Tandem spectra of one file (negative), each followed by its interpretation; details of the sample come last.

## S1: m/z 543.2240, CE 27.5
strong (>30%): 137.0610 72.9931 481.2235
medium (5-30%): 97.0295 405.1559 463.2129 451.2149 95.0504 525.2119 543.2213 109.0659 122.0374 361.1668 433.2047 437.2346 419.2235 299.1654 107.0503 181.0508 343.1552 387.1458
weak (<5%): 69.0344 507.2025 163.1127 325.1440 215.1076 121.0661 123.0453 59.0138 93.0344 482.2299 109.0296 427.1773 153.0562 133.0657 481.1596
Composition C29H35O10-; not identified further.

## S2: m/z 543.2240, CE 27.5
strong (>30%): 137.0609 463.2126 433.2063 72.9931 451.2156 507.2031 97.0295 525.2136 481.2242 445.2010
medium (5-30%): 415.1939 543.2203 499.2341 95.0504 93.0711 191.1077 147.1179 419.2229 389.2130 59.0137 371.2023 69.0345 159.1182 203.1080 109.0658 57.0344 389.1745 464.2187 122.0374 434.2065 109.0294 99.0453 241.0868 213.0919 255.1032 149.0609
Composition C29H35O10-; not identified further.

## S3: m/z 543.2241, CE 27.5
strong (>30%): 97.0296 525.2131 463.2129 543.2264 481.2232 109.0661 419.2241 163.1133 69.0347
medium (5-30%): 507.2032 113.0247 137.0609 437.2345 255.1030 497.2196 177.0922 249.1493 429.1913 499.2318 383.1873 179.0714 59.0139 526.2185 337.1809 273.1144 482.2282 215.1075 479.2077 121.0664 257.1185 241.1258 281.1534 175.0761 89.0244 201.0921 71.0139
Composition C29H35O10-; not identified further.

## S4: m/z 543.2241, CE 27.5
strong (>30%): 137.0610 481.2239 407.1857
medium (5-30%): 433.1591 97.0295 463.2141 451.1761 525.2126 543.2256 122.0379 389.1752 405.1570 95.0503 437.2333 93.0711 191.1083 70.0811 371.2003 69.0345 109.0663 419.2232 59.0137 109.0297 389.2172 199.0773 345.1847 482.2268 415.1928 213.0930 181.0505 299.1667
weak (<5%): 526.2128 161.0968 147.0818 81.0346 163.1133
Assigned ions: 525.2126 C29H33O9-, 481.2239 C28H33O7-, 463.2141 C28H31O6-, 451.1761 C26H27O7-, 137.0610 C8H9O2-, 97.0295 C5H5O2-. Composition C29H35O10-; not identified further.

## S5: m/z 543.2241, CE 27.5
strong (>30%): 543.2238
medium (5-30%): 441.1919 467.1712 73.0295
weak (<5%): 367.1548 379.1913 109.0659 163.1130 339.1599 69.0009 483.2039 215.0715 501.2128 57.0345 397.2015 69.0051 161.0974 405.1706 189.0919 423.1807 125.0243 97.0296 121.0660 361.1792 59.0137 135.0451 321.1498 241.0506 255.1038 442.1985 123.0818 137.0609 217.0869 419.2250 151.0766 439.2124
Peaks explained: 467.1712 C26H27O8-, 441.1919 C25H29O7-, 367.1548 C22H23O5-, 73.0295 C3H5O2-. Composition C29H35O10-; not identified further.

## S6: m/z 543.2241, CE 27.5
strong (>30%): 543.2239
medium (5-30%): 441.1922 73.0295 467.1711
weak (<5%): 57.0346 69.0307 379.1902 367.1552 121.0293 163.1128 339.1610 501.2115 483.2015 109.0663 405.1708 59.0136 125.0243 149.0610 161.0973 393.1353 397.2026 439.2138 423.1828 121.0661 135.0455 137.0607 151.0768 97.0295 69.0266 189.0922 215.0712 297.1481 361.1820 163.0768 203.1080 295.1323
Fragments: 467.1711 C26H27O8-, 441.1922 C25H29O7-, 73.0295 C3H5O2-. Composition C29H35O10-; not identified further.

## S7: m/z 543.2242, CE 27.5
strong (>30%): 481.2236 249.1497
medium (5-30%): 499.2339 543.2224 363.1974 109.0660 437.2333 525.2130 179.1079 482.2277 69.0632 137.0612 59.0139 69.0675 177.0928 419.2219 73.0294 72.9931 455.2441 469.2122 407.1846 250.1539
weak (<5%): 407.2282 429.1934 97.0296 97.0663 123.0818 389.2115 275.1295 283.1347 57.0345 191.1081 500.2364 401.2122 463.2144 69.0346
Composition C29H35O10-; not identified further.

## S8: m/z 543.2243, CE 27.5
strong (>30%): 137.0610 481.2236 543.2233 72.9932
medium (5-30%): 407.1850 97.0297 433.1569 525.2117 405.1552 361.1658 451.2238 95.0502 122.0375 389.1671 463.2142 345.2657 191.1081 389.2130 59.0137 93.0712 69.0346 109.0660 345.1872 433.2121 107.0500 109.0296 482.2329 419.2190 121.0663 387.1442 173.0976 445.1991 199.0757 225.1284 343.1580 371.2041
Composition C29H35O10-; not identified further.

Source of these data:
Source given for the study: Schisandra chinensis
MS platform: Q Exactive
Data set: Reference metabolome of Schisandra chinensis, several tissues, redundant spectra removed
